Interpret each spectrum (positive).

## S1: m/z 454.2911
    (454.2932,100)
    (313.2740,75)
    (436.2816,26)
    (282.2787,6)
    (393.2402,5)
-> C21H44NO7P, seen as [M+H]+: LPE 16:0. Belongs to lysophosphatidylethanolamine. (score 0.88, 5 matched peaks). RT = 1.7 min.
Peaks: 454.2932 = C21H45NO7P+ precursor; 436.2816 = C21H43NO6P+ loss of H2O; 393.2402 = C19H38O6P+ loss of C2H7NO; 313.2740 = C19H37O3+ loss of C2H8NO4P; 282.2787 = C18H36NO+ loss of C3H9O6P

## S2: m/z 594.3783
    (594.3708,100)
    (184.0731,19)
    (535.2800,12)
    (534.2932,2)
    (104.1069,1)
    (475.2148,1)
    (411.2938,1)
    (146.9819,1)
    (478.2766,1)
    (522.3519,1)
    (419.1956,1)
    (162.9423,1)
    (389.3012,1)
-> The ion is C29H57NO9P+. Likely class: Glycerophospholipids. Estimated probability 0.99. RT = 1.8 min.
Peaks: 594.3708 = C29H57NO9P+ precursor; 522.3519 = C26H53NO7P+ loss of C3H4O2; 184.0731 = C5H15NO4P+; 104.1069 = C5H14NO+

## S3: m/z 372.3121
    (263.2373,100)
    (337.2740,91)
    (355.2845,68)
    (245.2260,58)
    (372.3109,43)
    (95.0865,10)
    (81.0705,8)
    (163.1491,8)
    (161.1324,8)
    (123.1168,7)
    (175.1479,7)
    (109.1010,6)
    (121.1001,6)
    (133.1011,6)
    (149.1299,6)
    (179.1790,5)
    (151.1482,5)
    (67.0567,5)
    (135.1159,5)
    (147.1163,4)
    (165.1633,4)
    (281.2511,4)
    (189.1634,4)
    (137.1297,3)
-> The ion is C21H42NO4+. Likely class: Fatty Acyls. Estimated probability 1.00. RT = 2.3 min.
Peaks: 372.3109 = C21H42NO4+ precursor; 355.2845 = C21H39O4+ loss of NH3; 337.2740 = C21H37O3+ loss of H2O + NH3; 263.2373 = C18H31O+ loss of C3H11NO3; 245.2260 = C18H29+ loss of C3H13NO4; 179.1790 = C13H23+ loss of C8H19NO4; 175.1479 = C13H19+ loss of C8H23NO4; 165.1633 = C12H21+; 163.1491 = C12H19+; 161.1324 = C12H17+; 151.1482 = C11H19+; 147.1163 = C11H15+; 135.1159 = C10H15+; 133.1011 = C10H13+; 123.1168 = C9H15+; 121.1001 = C9H13+; 109.1010 = C8H13+; 95.0865 = C7H11+; 81.0705 = C6H9+

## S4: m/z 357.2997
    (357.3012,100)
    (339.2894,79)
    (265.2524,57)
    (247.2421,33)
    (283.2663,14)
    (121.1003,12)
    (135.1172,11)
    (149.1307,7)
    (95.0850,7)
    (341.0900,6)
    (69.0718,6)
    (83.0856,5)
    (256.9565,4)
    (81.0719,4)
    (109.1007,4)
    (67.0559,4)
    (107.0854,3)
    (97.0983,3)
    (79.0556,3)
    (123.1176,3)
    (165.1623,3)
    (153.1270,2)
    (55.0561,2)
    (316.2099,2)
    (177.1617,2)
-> The ion is C21H41O4+. Estimated probability 1.00. RT = 2.9 min.
Peaks: 357.3012 = C21H41O4+ precursor; 339.2894 = C21H39O3+ loss of H2O; 265.2524 = C18H33O+ loss of C3H8O3; 247.2421 = C18H31+ loss of C3H10O4; 149.1307 = C11H17+; 135.1172 = C10H15+; 121.1003 = C9H13+; 109.1007 = C8H13+; 95.0850 = C7H11+; 83.0856 = C6H11+

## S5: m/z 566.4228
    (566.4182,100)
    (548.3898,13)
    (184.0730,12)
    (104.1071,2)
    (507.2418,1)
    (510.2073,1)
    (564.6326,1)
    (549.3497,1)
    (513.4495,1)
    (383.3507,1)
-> Lipid: LPC 21:0 (C29H60NO7P, [M+H]+). The spectrum gives chain length, not branching or attachment site. RT = 3.6 min.
Peaks: 566.4182 = C29H61NO7P+ precursor; 184.0730 = C5H15NO4P+; 104.1071 = C5H14NO+

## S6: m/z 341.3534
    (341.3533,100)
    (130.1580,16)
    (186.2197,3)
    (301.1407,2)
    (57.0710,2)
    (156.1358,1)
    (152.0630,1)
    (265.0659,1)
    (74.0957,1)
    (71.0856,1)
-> Ion C21H45N2O+, likely [M+H]+ of C21H44N2O; structure open. Likely class: Organic carbonic acids and derivatives. Estimated probability 0.96. RT = 3.9 min.
Peaks: 341.3533 = C21H45N2O+ precursor; 186.2197 = C12H28N+ loss of C9H17NO; 130.1580 = C8H20N+; 57.0710 = C4H9+
Chance of each structure for C21H44N2O [M+H]+: 1,1-dibutyl-3-dodecylurea, CCCCCCCCCCCCNC(=O)N(CCCC)CCCC (46%); none of these (54%)

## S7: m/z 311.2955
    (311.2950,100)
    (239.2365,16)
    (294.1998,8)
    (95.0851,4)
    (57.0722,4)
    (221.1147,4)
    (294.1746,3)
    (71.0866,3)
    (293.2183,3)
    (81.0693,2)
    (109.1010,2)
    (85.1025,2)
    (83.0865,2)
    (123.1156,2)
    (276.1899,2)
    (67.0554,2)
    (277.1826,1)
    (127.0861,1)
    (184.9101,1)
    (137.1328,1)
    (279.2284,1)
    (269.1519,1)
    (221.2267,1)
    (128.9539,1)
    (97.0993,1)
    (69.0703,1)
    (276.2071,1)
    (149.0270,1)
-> The ion is C20H39O2+. Likely class: Fatty Acyls. Estimated probability 0.94. RT = 4.0 min.
Peaks: 311.2950 = C20H39O2+ precursor; 239.2365 = C16H31O+ loss of C4H8O; 221.2267 = C16H29+ loss of C4H10O2; 137.1328 = C10H17+ loss of C10H22O2; 123.1156 = C9H15+ loss of C11H24O2; 109.1010 = C8H13+; 95.0851 = C7H11+; 85.1025 = C6H13+; 83.0865 = C6H11+; 81.0693 = C6H9+; 71.0866 = C5H11+; 69.0703 = C5H9+; 67.0554 = C5H7+
Chance of each structure for C20H40O3 [M+H-H2O]+: 3-hydroxybutyl hexadecanoate, CCCCCCCCCCCCCCCC(=O)OCCC(C)O (8%); 2-hydroxybutyl hexadecanoate, CCCCCCCCCCCCCCCC(=O)OCC(O)CC (6%); none of these (86%)

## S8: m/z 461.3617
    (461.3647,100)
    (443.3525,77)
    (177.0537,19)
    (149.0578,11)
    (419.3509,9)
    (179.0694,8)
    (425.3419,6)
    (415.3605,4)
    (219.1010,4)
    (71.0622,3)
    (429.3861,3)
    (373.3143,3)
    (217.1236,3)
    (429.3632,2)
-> The ion is C29H49O4+. Likely class: Prenol lipids. Estimated probability 0.99. RT = 4.5 min.
Peaks: 461.3647 = C29H49O4+ precursor; 443.3525 = C29H47O3+ loss of H2O; 425.3419 = C29H45O2+ loss of 2 H2O; 419.3509 = C27H47O3+ loss of C2H2O; 219.1010 = C13H15O3+; 179.0694 = C10H11O3+; 177.0537 = C10H9O3+; 149.0578 = C9H9O2+
Chance of each structure for C29H48O4 [M+H]+: Cc1c(C)c2c(c(C(=O)O)c1O)CCC(C)(CCCC(C)CCCC(C)CCCC(C)C)O2 (27%); Cc1c(O)c(C)c(C(=O)O)c2c1CCC(C)(CCCC(C)CCCC(C)CCCC(C)C)O2 (23%); Cc1c(O)c(C(=O)O)c(C)c2c1CCC(C)(CCCC(C)CCCC(C)CCCC(C)C)O2 (in silico) (5%); CCCCCCCCCCCCCCCCC1(C)CCc2c(c(C)c(C)c(O)c2C(=O)O)O1 (4%); none of these (41%)

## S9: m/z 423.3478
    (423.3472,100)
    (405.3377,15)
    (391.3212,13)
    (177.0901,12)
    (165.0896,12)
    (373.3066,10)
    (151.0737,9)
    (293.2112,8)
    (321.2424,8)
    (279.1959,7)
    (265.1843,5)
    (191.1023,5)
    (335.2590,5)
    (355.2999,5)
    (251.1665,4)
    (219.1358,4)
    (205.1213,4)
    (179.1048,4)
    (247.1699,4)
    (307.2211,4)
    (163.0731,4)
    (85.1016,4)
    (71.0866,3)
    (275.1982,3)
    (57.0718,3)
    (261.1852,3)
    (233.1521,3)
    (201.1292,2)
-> Best ion formula, uncertain: C26H47O4+. Estimated probability 0.69. RT = 5.0 min.
Peaks: 423.3472 = C26H47O4+ precursor; 405.3377 = C26H45O3+ loss of H2O; 391.3212 = C25H43O3+ loss of CH4O; 373.3066 = C25H41O2+ loss of CH6O2; 355.2999 = C25H39O+ loss of CH8O3; 335.2590 = C21H35O3+ loss of C5H12O; 321.2424 = C20H33O3+ loss of C6H14O; 293.2112 = C18H29O3+ loss of C8H18O; 279.1959 = C17H27O3+ loss of C9H20O; 219.1358 = C14H19O2+; 205.1213 = C13H17O2+; 179.1048 = C11H15O2+; 177.0901 = C11H13O2+; 165.0896 = C10H13O2+; 151.0737 = C9H11O2+; 85.1016 = C6H13+; 71.0866 = C5H11+

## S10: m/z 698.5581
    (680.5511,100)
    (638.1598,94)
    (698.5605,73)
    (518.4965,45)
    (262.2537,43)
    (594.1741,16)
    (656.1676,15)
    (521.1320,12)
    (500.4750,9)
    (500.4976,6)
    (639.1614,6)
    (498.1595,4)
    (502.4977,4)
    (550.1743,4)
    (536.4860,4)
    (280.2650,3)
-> Ion C40H76NO8+, likely [M+H]+ of C40H75NO8; structure open. Likely class: Sphingolipids. Estimated probability 0.94. RT = 5.7 min.
Peaks: 698.5605 = C40H76NO8+ precursor; 680.5511 = C40H74NO7+ loss of H2O; 518.4965 = C34H64NO2+ loss of C6H12O6; 502.4977 = C34H64NO+ loss of C6H12O7; 500.4976 = C31H66NO3+ loss of C9H10O5; 262.2537 = C18H32N+

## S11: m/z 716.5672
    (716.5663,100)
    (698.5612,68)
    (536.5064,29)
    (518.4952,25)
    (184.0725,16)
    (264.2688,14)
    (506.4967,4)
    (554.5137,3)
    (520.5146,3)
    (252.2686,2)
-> Ion C40H78NO9+, likely [M+H]+ of C40H77NO9; structure open. Likely class: Sphingolipids. Estimated probability 0.99. RT = 6.0 min.
Peaks: 716.5663 = C40H78NO9+ precursor; 698.5612 = C40H76NO8+ loss of H2O; 554.5137 = C34H68NO4+ loss of C6H10O5; 536.5064 = C34H66NO3+ loss of C6H12O6; 518.4952 = C34H64NO2+ loss of C6H14O7; 506.4967 = C33H64NO2+; 264.2688 = C18H34N+

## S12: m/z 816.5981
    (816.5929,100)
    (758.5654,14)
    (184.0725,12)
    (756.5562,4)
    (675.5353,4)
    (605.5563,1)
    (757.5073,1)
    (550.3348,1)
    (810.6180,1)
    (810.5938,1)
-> Ion C48H83NO7P+, likely [M+H]+ of C48H82NO7P; structure open. Likely class: Glycerophospholipids. Estimated probability 0.92. RT = 6.6 min.
Peaks: 816.5929 = C48H83NO7P+ precursor; 757.5073 = C45H74O7P+ loss of C3H9N; 184.0725 = C5H15NO4P+

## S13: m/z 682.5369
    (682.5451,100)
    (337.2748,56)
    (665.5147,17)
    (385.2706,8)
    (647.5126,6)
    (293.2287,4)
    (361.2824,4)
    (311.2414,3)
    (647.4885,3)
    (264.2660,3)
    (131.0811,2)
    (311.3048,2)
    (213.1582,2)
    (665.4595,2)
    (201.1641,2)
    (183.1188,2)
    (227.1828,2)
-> Best ion formula, uncertain: C43H72NO5+. RT = 7.2 min.
Peaks: 682.5451 = C43H72NO5+ precursor; 665.5147 = C43H69O5+ loss of NH3; 385.2706 = C25H37O3+; 337.2748 = C21H37O3+; 264.2660 = C18H34N+

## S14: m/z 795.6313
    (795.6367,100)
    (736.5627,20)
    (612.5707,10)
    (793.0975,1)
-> Ion C44H89N2NaO6P+, likely [M+Na]+ of C44H89N2O6P; structure open. Estimated probability 0.97. RT = 7.5 min.
Peaks: 795.6367 = C44H89N2NaO6P+ precursor; 736.5627 = C41H80NNaO6P+ loss of C3H9N

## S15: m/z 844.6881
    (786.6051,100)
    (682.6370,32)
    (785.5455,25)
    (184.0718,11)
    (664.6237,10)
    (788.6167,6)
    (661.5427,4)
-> Ion C48H94NO10+, likely [M+H]+ of C48H93NO10; structure open. Estimated probability 0.96. RT = 7.7 min.
Peaks: 788.6167 = C44H86NO10+ loss of C4H8; 786.6051 = C44H84NO10+ loss of C4H10; 682.6370 = C42H84NO5+ loss of C6H10O5; 664.6237 = C42H82NO4+ loss of C6H12O6

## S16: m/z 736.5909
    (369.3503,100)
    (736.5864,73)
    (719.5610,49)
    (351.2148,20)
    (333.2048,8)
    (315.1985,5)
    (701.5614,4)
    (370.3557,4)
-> Ion C47H78NO5+, likely [M+NH4]+ of C47H74O5; structure open. Likely class: Steroids and steroid derivatives. Estimated probability 0.93. RT = 8.1 min.
Peaks: 736.5864 = C47H78NO5+ precursor; 719.5610 = C47H75O5+ loss of NH3; 369.3503 = C27H45+; 351.2148 = C20H31O5+; 333.2048 = C20H29O4+

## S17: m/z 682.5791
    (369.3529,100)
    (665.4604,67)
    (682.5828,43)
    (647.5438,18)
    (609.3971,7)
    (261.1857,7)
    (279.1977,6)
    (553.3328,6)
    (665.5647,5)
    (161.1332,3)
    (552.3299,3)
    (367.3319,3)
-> Ion C44H76NO4+, likely [M+NH4]+ of C44H72O4; structure open. Likely class: Steroids and steroid derivatives. Estimated probability 0.96. RT = 8.1 min.
Peaks: 682.5828 = C44H76NO4+ precursor; 647.5438 = C44H71O3+ loss of H2O + NH3; 369.3529 = C27H45+; 261.1857 = C17H25O2+

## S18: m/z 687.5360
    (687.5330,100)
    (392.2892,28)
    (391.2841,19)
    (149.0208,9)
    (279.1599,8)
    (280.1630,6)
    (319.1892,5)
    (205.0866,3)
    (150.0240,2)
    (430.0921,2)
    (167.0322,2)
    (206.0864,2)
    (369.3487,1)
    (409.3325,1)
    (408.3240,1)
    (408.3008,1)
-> Ion C44H72NaO4+, likely [M+Na]+ of C44H72O4; structure open. Likely class: Steroids and steroid derivatives. Another ion of the same compound would help confirm this. Estimated probability 0.91. RT = 8.2 min.
Peaks: 687.5330 = C44H72NaO4+ precursor; 279.1599 = C16H23O4+; 205.0866 = C12H13O3+; 149.0208 = C6H6NaO3+

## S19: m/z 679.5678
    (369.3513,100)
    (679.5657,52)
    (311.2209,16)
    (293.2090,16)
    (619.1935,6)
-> The ion is C45H75O4+. Likely class: Steroids and steroid derivatives. Estimated probability 0.98. RT = 8.8 min.
Peaks: 679.5657 = C45H75O4+ precursor; 369.3513 = C27H45+; 311.2209 = C18H31O4+; 293.2090 = C18H29O3+

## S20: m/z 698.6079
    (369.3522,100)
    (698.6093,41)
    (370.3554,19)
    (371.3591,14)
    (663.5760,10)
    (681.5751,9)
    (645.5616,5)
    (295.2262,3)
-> Ion C45H80NO4+, likely [M+NH4]+ of C45H76O4; structure open. Likely class: Steroids and steroid derivatives. Estimated probability 0.93. RT = 8.8 min.
Peaks: 698.6093 = C45H80NO4+ precursor; 681.5751 = C45H77O4+ loss of NH3; 663.5760 = C45H75O3+ loss of H2O + NH3; 645.5616 = C45H73O2+ loss of 2 H2O + NH3; 369.3522 = C27H45+

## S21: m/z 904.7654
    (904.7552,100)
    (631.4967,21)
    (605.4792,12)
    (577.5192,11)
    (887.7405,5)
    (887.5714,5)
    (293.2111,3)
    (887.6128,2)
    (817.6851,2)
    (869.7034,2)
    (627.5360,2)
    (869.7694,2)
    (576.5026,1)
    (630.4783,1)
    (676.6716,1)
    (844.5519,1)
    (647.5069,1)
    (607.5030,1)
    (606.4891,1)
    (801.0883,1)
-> Best ion formula, uncertain: C55H102NO8+. RT = 9.1 min.
Peaks: 904.7552 = C55H102NO8+ precursor; 887.7405 = C55H99O8+ loss of NH3; 817.6851 = C51H93O7+ loss of C4H9NO; 676.6716 = C48H86N+; 631.4967 = C39H67O6+; 627.5360 = C41H71O4+; 605.4792 = C37H65O6+; 577.5192 = C37H69O4+; 576.5026 = C36H66NO4+; 293.2111 = C18H29O3+

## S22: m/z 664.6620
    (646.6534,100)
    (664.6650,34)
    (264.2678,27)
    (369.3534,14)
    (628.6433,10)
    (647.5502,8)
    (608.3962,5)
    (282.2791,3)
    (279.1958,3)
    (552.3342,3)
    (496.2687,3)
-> Ion C43H86NO3+, likely [M+H]+ of C43H85NO3; structure open. Likely class: Sphingolipids. Estimated probability 0.97. RT = 9.2 min.
Peaks: 664.6650 = C43H86NO3+ precursor; 646.6534 = C43H84NO2+ loss of H2O; 628.6433 = C43H82NO+ loss of 2 H2O; 264.2678 = C18H34N+

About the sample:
Sample origin: Mus musculus
Time: 24 weeks of age
Material: plasma
Strain: C57BL/6
Treatment: high-fat diet
Study: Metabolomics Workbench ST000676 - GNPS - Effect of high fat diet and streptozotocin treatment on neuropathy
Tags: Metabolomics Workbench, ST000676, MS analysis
